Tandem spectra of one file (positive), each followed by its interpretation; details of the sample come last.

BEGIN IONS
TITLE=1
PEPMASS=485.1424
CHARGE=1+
147.1171 10 C11H15+
203.0527 47 C6H12NaO6+
219.1746 25 C15H23O+
223.1699 9
263.1043 9 C16H16NaO2+
287.0378 10 C9H12NaO9+ (loss of C14H14O)
289.0533 23 C9H14NaO9+ (loss of C14H12O)
399.1404 8 C20H24NaO7+ (loss of C3H2O3)
441.1522 74 C22H26NaO8+ (loss of CO2)
485.1423 100 C23H26NaO10+ precursor
END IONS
Likely formula C23H26O10 ([M+Na]+, ion C23H26NaO10+). Estimated probability 0.96. It comes off at 363 s.

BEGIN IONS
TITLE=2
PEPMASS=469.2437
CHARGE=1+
85.0290 68 C4H5O2+
105.0187 37 C3H5O4+
109.0288 45 C6H5O2+
127.0392 100 C6H7O3+
145.0497 41 C6H9O4+
159.0289 33 C6H7O5+
163.1482 26 C12H19+
203.1796 67 C15H23+
221.1900 36 C15H25O+
231.0502 27 C9H11O7+
END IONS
Composition C24H37O9+; not identified further. Estimated probability 0.99. It comes off at 363 s.

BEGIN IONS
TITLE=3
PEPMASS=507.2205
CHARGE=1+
245.0625 2 C8H14NaO7+
259.1665 1
289.0529 18 C9H14NaO9+
421.2198 18 C21H34NaO7+ (loss of C3H2O3)
445.2263 3
463.2306 46 C23H36NaO8+ (loss of CO2)
489.2100 6 C24H34NaO9+ (loss of H2O)
507.2208 100 C24H36NaO10+ precursor
END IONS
Likely formula C24H36O10 ([M+Na]+, ion C24H36NaO10+). Class: Prenol lipids. Estimated probability 0.97. It comes off at 364 s.

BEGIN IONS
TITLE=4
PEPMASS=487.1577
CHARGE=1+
203.1793 5 C15H23+
239.1040 8 C14H16NaO2+
243.0475 4 C8H12NaO7+
245.0635 14 C8H14NaO7+
287.0378 34 C9H12NaO9+
289.0530 90 C9H14NaO9+ (loss of C14H14O)
289.0851 5 C17H14NaO3+ (loss of C6H14O7)
401.1565 8 C20H26NaO7+ (loss of C3H2O3)
443.1674 49 C22H28NaO8+ (loss of CO2)
487.1576 100 C23H28NaO10+ precursor
END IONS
Likely formula C23H28O10 ([M+Na]+, ion C23H28NaO10+). Class: Fatty Acyls. Estimated probability 0.97. It comes off at 364 s.

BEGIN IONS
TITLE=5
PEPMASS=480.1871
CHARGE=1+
91.0184 27
153.0700 12 C12H9+
169.0649 100 C12H9O+
178.0777 10 C14H10+•
179.0859 5 C14H11+
END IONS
Likely formula C23H26O10 ([M+NH4]+, ion C23H30NO10+). Another ion of the same compound would help confirm this. Estimated probability 0.92. It comes off at 364 s.

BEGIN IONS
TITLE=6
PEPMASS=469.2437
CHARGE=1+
85.0290 72 C4H5O2+
109.0288 37 C6H5O2+
109.1014 29 C8H13+
127.0391 100 C6H7O3+
145.0498 33 C6H9O4+
147.1169 30 C11H15+
159.0292 36 C6H7O5+
163.1481 27 C12H19+
203.1796 72 C15H23+
221.1899 36 C15H25O+
END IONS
Composition C24H37O9+; not identified further. Estimated probability 0.99. It comes off at 364 s.

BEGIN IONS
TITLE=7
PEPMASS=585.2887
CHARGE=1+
127.0379 2
163.0755 3
337.2343 12 C18H34NaO4+
499.2875 12 C24H44NaO9+ (loss of C3H2O3)
541.2979 70 C26H46NaO10+ (loss of CO2)
585.2862 100 C27H46NaO12+ precursor
END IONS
Likely formula C27H46O12 ([M+Na]+, ion C27H46NaO12+). Estimated probability 0.96. It comes off at 364 s.

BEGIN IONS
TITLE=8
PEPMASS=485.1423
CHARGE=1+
109.1017 10 C8H13+
169.0650 7 C12H9O+
185.0422 6 C6H10NaO5+
219.1748 8 C15H23O+
221.0935 6 C14H14NaO+
245.0638 12 C8H14NaO7+
287.0371 25 C9H12NaO9+ (loss of C14H14O)
289.0530 100 C9H14NaO9+ (loss of C14H12O)
441.1532 13 C22H26NaO8+ (loss of CO2)
485.1432 84 C23H26NaO10+ precursor
END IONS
Likely formula C23H26O10 ([M+Na]+, ion C23H26NaO10+). Estimated probability 0.96. It comes off at 365 s.
Candidates for C23H26O10 [M+Na]+, with the chance of each: CC#CC#CC#CC=CC=CC(CCO)OC1OC(COC(=O)CC(=O)O)C(O)C(O)C1O (in silico) (0.13); something else (0.87)

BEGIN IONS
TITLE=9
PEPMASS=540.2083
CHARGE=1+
105.0186 4 C3H5O4+
127.0392 5 C6H7O3+
129.0699 7 C10H9+
141.0699 9 C11H9+
152.0623 6
153.0700 75 C12H9+
154.0778 12 C12H10+•
155.0495 5 C11H7O+
155.0855 6 C12H11+
197.0962 100 C14H13O+
END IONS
Likely formula C25H30O12 ([M+NH4]+, ion C25H34NO12+). Another ion of the same compound would help confirm this. Estimated probability 0.93. It comes off at 365 s.

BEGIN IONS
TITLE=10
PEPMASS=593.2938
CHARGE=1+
287.0374 26 C9H12NaO9+
289.0533 50 C9H14NaO9+
327.2291 24 C20H32NaO2+
345.2415 9
513.2827 12 C28H42NaO7+ (loss of CH4O4)
531.2928 53 C28H44NaO8+ (loss of CH2O3)
549.3038 30 C28H46NaO9+ (loss of CO2)
557.2724 37
575.2829 100 C29H44NaO10+ (loss of H2O)
593.2942 92 C29H46NaO11+ precursor
END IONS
Likely formula C29H46O11 ([M+Na]+, ion C29H46NaO11+). Class: Prenol lipids. Estimated probability 0.91. It comes off at 365 s.

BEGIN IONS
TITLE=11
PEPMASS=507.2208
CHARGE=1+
245.0631 4 C8H14NaO7+
259.1669 9 C15H24NaO2+
289.0531 29 C9H14NaO9+
421.2198 12 C21H34NaO7+ (loss of C3H2O3)
463.2305 63 C23H36NaO8+ (loss of CO2)
507.2206 100 C24H36NaO10+ precursor
END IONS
Likely formula C24H36O10 ([M+Na]+, ion C24H36NaO10+). Class: Prenol lipids. Estimated probability 0.98. It comes off at 365 s.

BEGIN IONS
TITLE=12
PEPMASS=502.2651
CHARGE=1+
105.0185 16 C3H5O4+
109.1015 38 C8H13+
127.0392 14 C6H7O3+
145.0498 10 C6H9O4+
145.1016 13 C11H13+
159.1170 11 C12H15+
161.1330 11 C12H17+
173.1328 15 C13H17+
201.1638 100 C15H21+
219.1745 53 C15H23O+
END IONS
Likely formula C24H36O10 ([M+NH4]+, ion C24H40NO10+). Class: Prenol lipids. Estimated probability 0.96. It comes off at 365 s.

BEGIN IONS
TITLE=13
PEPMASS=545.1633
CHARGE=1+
243.0479 15 C8H12NaO7+
245.0638 10 C8H14NaO7+
279.2328 9
281.1151 22 C16H18NaO3+
287.0375 59 C9H12NaO9+
289.0529 40 C9H14NaO9+
297.1094 16 C16H18NaO4+
459.1640 19 C22H28NaO9+ (loss of C3H2O3)
501.1736 62 C24H30NaO10+ (loss of CO2)
545.1615 100 C25H30NaO12+ precursor
END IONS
Likely formula C25H30O12 ([M+Na]+, ion C25H30NaO12+). Estimated probability 0.98. It comes off at 365 s.
Candidates for C25H30O12 [M+Na]+, with the chance of each: COc1ccc(C2=COC3CC(OC4OC(COC(=O)CC(=O)O)C(O)C(O)C4O)CCC3C2=O)cc1 (0.13); CC=C1C(=O)OC2C1CCC(C)=C1C(=O)C=C(COC3OC(COC(=O)CC(=O)O)C(O)C(O)C3O)C12 (in silico) (0.03); something else (0.84)

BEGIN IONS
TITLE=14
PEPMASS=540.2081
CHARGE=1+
105.0188 5 C3H5O4+
127.0391 5 C6H7O3+
129.0701 8 C10H9+
141.0696 8 C11H9+
152.0621 4
153.0699 70 C12H9+
154.0779 11 C12H10+•
155.0491 4 C11H7O+
155.0856 5 C12H11+
197.0962 100 C14H13O+
END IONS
Likely formula C25H30O12 ([M+NH4]+, ion C25H34NO12+). Another ion of the same compound would help confirm this. Estimated probability 0.92. It comes off at 366 s.

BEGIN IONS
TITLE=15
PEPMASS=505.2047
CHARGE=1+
127.0392 8 C6H7O3+
147.1170 25 C11H15+
148.1201 16
149.1323 8 C11H17+
203.1796 10 C15H23+
204.1827 15
222.1943 8
289.0524 7 C9H14NaO9+
461.2156 36 C23H34NaO8+ (loss of CO2)
505.2055 100 C24H34NaO10+ precursor
END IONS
Likely formula C24H34O10 ([M+Na]+, ion C24H34NaO10+). Estimated probability 0.95. It comes off at 366 s.

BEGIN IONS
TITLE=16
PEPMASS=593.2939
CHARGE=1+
287.0373 27 C9H12NaO9+
289.0529 56 C9H14NaO9+
327.2293 15 C20H32NaO2+
489.2809 8 C26H42NaO7+ (loss of C3H4O4)
513.2811 13 C28H42NaO7+ (loss of CH4O4)
531.2925 49 C28H44NaO8+ (loss of CH2O3)
549.3036 41 C28H46NaO9+ (loss of CO2)
557.2723 44
575.2828 93 C29H44NaO10+ (loss of H2O)
593.2933 100 C29H46NaO11+ precursor
END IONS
Likely formula C29H46O11 ([M+Na]+, ion C29H46NaO11+). Class: Prenol lipids. Estimated probability 0.91. It comes off at 366 s.

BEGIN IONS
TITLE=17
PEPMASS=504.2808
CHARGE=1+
85.0290 8 C4H5O2+
95.0860 10 C7H11+
107.0859 7 C8H11+
109.1014 10 C8H13+
127.0391 16 C6H7O3+
145.0494 9 C6H9O4+
147.1169 100 C11H15+
149.1326 36 C11H17+
203.1797 71 C15H23+
221.1902 24 C15H25O+
END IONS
Likely formula C24H38O10 ([M+NH4]+, ion C24H42NO10+). Class: Prenol lipids. Estimated probability 0.96. It comes off at 366 s.

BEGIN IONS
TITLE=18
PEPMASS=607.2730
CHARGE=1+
271.0418 12 C9H12NaO8+
323.1983 4 C20H28NaO2+
341.2089 82 C20H30NaO3+
359.2194 100 C20H32NaO4+
545.2723 7 C28H42NaO9+ (loss of CH2O3)
563.2847 11 C28H44NaO10+ (loss of CO2)
571.2542 5
589.2615 23 C29H42NaO11+ (loss of H2O)
607.2731 45 C29H44NaO12+ precursor
END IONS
Likely formula C29H44O12 ([M+Na]+, ion C29H44NaO12+). Estimated probability 0.96. It comes off at 367 s.

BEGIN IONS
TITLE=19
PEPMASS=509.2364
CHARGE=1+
243.0469 3 C8H12NaO7+
245.0633 10 C8H14NaO7+
261.1826 4 C15H26NaO2+
287.0373 14 C9H12NaO9+
289.0530 54 C9H14NaO9+
405.2242 3 C21H34NaO6+ (loss of C3H4O4)
447.2355 21 C23H36NaO7+ (loss of CH2O3)
465.2464 27 C23H38NaO8+ (loss of CO2)
491.2254 67 C24H36NaO9+ (loss of H2O)
509.2360 100 C24H38NaO10+ precursor
END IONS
Likely formula C24H38O10 ([M+Na]+, ion C24H38NaO10+). Estimated probability 0.99. It comes off at 367 s.

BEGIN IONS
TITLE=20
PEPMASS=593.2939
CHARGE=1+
243.0481 10 C8H12NaO7+
287.0372 37 C9H12NaO9+
289.0531 56 C9H14NaO9+
327.2291 16 C20H32NaO2+
513.2827 13 C28H42NaO7+ (loss of CH4O4)
531.2936 39 C28H44NaO8+ (loss of CH2O3)
549.3058 35 C28H46NaO9+ (loss of CO2)
557.2722 43
575.2834 81 C29H44NaO10+ (loss of H2O)
593.2946 100 C29H46NaO11+ precursor
END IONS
Likely formula C29H46O11 ([M+Na]+, ion C29H46NaO11+). Class: Prenol lipids. Estimated probability 0.91. It comes off at 368 s.

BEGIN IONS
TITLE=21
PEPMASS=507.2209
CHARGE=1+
219.1738 3
289.0530 83 C9H14NaO9+
463.2302 23 C23H36NaO8+ (loss of CO2)
489.2094 4 C24H34NaO9+ (loss of H2O)
507.2205 100 C24H36NaO10+ precursor
END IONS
Likely formula C24H36O10 ([M+Na]+, ion C24H36NaO10+). Class: Prenol lipids. Estimated probability 0.97. It comes off at 368 s.

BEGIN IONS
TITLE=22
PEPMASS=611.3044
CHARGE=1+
289.0540 5 C9H14NaO9+
303.0509 4 C15H11O7+
345.2402 15 C20H34NaO3+
363.2511 7 C20H36NaO4+
507.2961 3
525.3042 11 C26H46NaO9+ (loss of C3H2O3)
549.3010 3
567.3146 76 C28H48NaO10+ (loss of CO2)
593.2943 5 C29H46NaO11+ (loss of H2O)
611.3036 100 C29H48NaO12+ precursor
END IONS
Likely formula C29H48O12 ([M+Na]+, ion C29H48NaO12+). Estimated probability 0.91. It comes off at 368 s.

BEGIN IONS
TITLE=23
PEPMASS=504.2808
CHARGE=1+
81.0704 16 C6H9+
95.0861 23 C7H11+
109.1015 17 C8H13+
127.0392 14 C6H7O3+
133.1014 13 C10H13+
147.1169 24 C11H15+
161.1326 13 C12H17+
165.1275 13 C11H17O+
203.1795 100 C15H23+
221.1903 61 C15H25O+
END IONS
Likely formula C24H38O10 ([M+NH4]+, ion C24H42NO10+). Class: Prenol lipids. Estimated probability 0.96. It comes off at 368 s.

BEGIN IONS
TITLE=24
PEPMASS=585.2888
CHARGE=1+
185.2337 2
245.0624 4 C8H14NaO7+
289.0523 17 C9H14NaO9+
319.2233 5 C18H32NaO3+
337.2347 6 C18H34NaO4+
392.7830 3
499.2883 7 C24H44NaO9+ (loss of C3H2O3)
541.2974 46 C26H46NaO10+ (loss of CO2)
567.2775 4 C27H44NaO11+ (loss of H2O)
585.2858 100 C27H46NaO12+ precursor
END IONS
Likely formula C27H46O12 ([M+Na]+, ion C27H46NaO12+). Class: Fatty Acyls. Estimated probability 0.97. It comes off at 368 s.

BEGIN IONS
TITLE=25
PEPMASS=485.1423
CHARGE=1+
169.0650 3
243.0474 4 C8H12NaO7+
245.0632 12 C8H14NaO7+
287.0374 30 C9H12NaO9+ (loss of C14H14O)
289.0530 100 C9H14NaO9+ (loss of C14H12O)
441.1526 5 C22H26NaO8+ (loss of CO2)
485.1423 20 C23H26NaO10+ precursor
END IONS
Likely formula C23H26O10 ([M+Na]+, ion C23H26NaO10+). Estimated probability 0.99. It comes off at 368 s.
Candidates for C23H26O10 [M+Na]+, with the chance of each: CC#CC#CC#CC=CC=CC(CCO)OC1OC(COC(=O)CC(=O)O)C(O)C(O)C1O (in silico) (0.13); something else (0.87)

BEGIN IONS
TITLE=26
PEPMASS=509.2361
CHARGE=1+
245.0628 4 C8H14NaO7+
261.1826 2 C15H26NaO2+
287.0381 3 C9H12NaO9+
289.0530 24 C9H14NaO9+
405.2257 2
423.2361 4 C21H36NaO7+ (loss of C3H2O3)
447.2357 12 C23H36NaO7+ (loss of CH2O3)
465.2465 27 C23H38NaO8+ (loss of CO2)
491.2254 43 C24H36NaO9+ (loss of H2O)
509.2362 100 C24H38NaO10+ precursor
END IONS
Likely formula C24H38O10 ([M+Na]+, ion C24H38NaO10+). Estimated probability 0.99. It comes off at 369 s.

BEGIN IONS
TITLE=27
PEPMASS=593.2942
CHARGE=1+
243.0483 10 C8H12NaO7+
287.0375 31 C9H12NaO9+
289.0529 68 C9H14NaO9+
327.2292 15 C20H32NaO2+
513.2820 13 C28H42NaO7+ (loss of CH4O4)
531.2932 33 C28H44NaO8+ (loss of CH2O3)
549.3052 27 C28H46NaO9+ (loss of CO2)
557.2720 47
575.2831 100 C29H44NaO10+ (loss of H2O)
593.2944 94 C29H46NaO11+ precursor
END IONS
Likely formula C29H46O11 ([M+Na]+, ion C29H46NaO11+). Class: Prenol lipids. Estimated probability 0.91. It comes off at 369 s.

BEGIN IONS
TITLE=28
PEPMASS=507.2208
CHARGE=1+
259.1671 2
289.0531 69 C9H14NaO9+
421.2188 3
463.2307 23 C23H36NaO8+ (loss of CO2)
489.2106 3
507.2208 100 C24H36NaO10+ precursor
END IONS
Likely formula C24H36O10 ([M+Na]+, ion C24H36NaO10+). Class: Prenol lipids. Estimated probability 0.98. It comes off at 369 s.

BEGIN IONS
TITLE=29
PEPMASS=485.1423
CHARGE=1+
169.0649 3
243.0476 5 C8H12NaO7+
245.0632 11 C8H14NaO7+
287.0375 30 C9H12NaO9+ (loss of C14H14O)
289.0530 100 C9H14NaO9+ (loss of C14H12O)
441.1522 4
485.1421 18 C23H26NaO10+ precursor
END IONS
Likely formula C23H26O10 ([M+Na]+, ion C23H26NaO10+). Estimated probability 0.99. It comes off at 369 s.
Candidates for C23H26O10 [M+Na]+, with the chance of each: CC#CC#CC#CC=CC=CC(CCO)OC1OC(COC(=O)CC(=O)O)C(O)C(O)C1O (in silico) (0.13); something else (0.87)

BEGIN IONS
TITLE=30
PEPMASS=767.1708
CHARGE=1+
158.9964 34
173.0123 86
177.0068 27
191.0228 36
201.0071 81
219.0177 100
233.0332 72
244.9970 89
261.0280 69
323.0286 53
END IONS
No annotation. It comes off at 370 s.

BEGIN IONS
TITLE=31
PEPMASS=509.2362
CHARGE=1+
121.0651 5 C8H9O+
165.0911 3 C10H13O2+
245.0641 3 C8H14NaO7+
287.0372 3 C9H12NaO9+
289.0533 37 C9H14NaO9+
423.2359 3 C21H36NaO7+ (loss of C3H2O3)
447.2356 15 C23H36NaO7+ (loss of CH2O3)
465.2469 30 C23H38NaO8+ (loss of CO2)
491.2256 62 C24H36NaO9+ (loss of H2O)
509.2359 100 C24H38NaO10+ precursor
END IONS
Likely formula C24H38O10 ([M+Na]+, ion C24H38NaO10+). Estimated probability 0.98. It comes off at 370 s.

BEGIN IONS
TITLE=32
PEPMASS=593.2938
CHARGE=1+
287.0377 24 C9H12NaO9+
289.0529 37 C9H14NaO9+
327.2287 16 C20H32NaO2+
505.2447 16 C27H37O9+ (loss of C2H9NaO2)
513.2833 14 C28H42NaO7+ (loss of CH4O4)
531.2939 36 C28H44NaO8+ (loss of CH2O3)
549.3037 28 C28H46NaO9+ (loss of CO2)
557.2726 38
575.2828 100 C29H44NaO10+ (loss of H2O)
593.2944 86 C29H46NaO11+ precursor
END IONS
Likely formula C29H46O11 ([M+Na]+, ion C29H46NaO11+). Class: Prenol lipids. Estimated probability 0.90. It comes off at 370 s.

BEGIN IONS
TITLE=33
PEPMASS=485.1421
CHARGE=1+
243.0473 5 C8H12NaO7+
245.0630 9 C8H14NaO7+
287.0375 28 C9H12NaO9+ (loss of C14H14O)
289.0530 100 C9H14NaO9+ (loss of C14H12O)
441.1514 5 C22H26NaO8+ (loss of CO2)
485.1420 26 C23H26NaO10+ precursor
END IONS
Likely formula C23H26O10 ([M+Na]+, ion C23H26NaO10+). Estimated probability 0.99. It comes off at 371 s.
Candidates for C23H26O10 [M+Na]+, with the chance of each: CC#CC#CC#CC=CC=CC(CCO)OC1OC(COC(=O)CC(=O)O)C(O)C(O)C1O (in silico) (0.13); something else (0.87)

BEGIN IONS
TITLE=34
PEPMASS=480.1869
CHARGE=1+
91.0183 35
129.0702 16 C10H9+
141.0700 18 C11H9+
153.0700 40 C12H9+
154.0777 35 C12H10+•
169.0648 100 C12H9O+
178.0776 28 C14H10+•
179.0853 15 C14H11+
182.0726 12 C13H10O+•
197.0965 38 C14H13O+
END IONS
Likely formula C23H26O10 ([M+NH4]+, ion C23H30NO10+). Another ion of the same compound would help confirm this. Estimated probability 0.92. It comes off at 371 s.

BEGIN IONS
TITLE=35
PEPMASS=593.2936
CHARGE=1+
137.0460 11
243.0485 8 C8H12NaO7+
287.0372 22 C9H12NaO9+
289.0533 36 C9H14NaO9+
327.2310 12
531.2959 24 C28H44NaO8+ (loss of CH2O3)
549.3046 30 C28H46NaO9+ (loss of CO2)
557.2720 28
575.2834 83 C29H44NaO10+ (loss of H2O)
593.2940 100 C29H46NaO11+ precursor
END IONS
Likely formula C29H46O11 ([M+Na]+, ion C29H46NaO11+). Class: Prenol lipids. Estimated probability 0.91. It comes off at 371 s.

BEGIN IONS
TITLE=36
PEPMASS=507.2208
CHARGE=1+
203.0541 1
245.0632 3 C8H14NaO7+
259.1677 3 C15H24NaO2+
289.0531 37 C9H14NaO9+
334.9659 1
403.2099 3
421.2222 3
463.2310 14 C23H36NaO8+ (loss of CO2)
489.2106 3 C24H34NaO9+ (loss of H2O)
507.2212 100 C24H36NaO10+ precursor
END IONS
Likely formula C24H36O10 ([M+Na]+, ion C24H36NaO10+). Class: Prenol lipids. Estimated probability 0.96. It comes off at 371 s.

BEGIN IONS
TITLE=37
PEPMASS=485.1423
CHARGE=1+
237.1847 21
245.0629 11 C8H14NaO7+
259.0788 6 C9H16NaO7+
287.0374 22 C9H12NaO9+ (loss of C14H14O)
289.0530 100 C9H14NaO9+ (loss of C14H12O)
301.0889 18 C11H18NaO8+ (loss of C12H8O2)
345.0789 17 C12H18NaO10+ (loss of C11H8)
399.1420 9 C20H24NaO7+ (loss of C3H2O3)
441.1523 33 C22H26NaO8+ (loss of CO2)
485.1422 85 C23H26NaO10+ precursor
END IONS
Likely formula C23H26O10 ([M+Na]+, ion C23H26NaO10+). Estimated probability 0.94. It comes off at 372 s.
Candidates for C23H26O10 [M+Na]+, with the chance of each: CC#CC#CC#CC=CC=CC(CCO)OC1OC(COC(=O)CC(=O)O)C(O)C(O)C1O (in silico) (0.13); something else (0.87)

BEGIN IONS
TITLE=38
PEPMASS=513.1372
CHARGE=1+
109.1017 5 C8H13+
149.1328 5 C11H17+
151.0753 5 C9H11O2+
265.0833 23 C15H14NaO3+
271.0423 11 C9H12NaO8+
285.1313 5
427.1365 22 C21H24NaO8+ (loss of C3H2O3)
469.1472 77 C23H26NaO9+ (loss of CO2)
469.2602 6
513.1379 100 C24H26NaO11+ precursor
END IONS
Likely formula C24H26O11 ([M+Na]+, ion C24H26NaO11+). Estimated probability 0.95. It comes off at 372 s.

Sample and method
Organism or sample type: Cirsium pitcheri
Acquired on: Orbitrap Fusion
Sample: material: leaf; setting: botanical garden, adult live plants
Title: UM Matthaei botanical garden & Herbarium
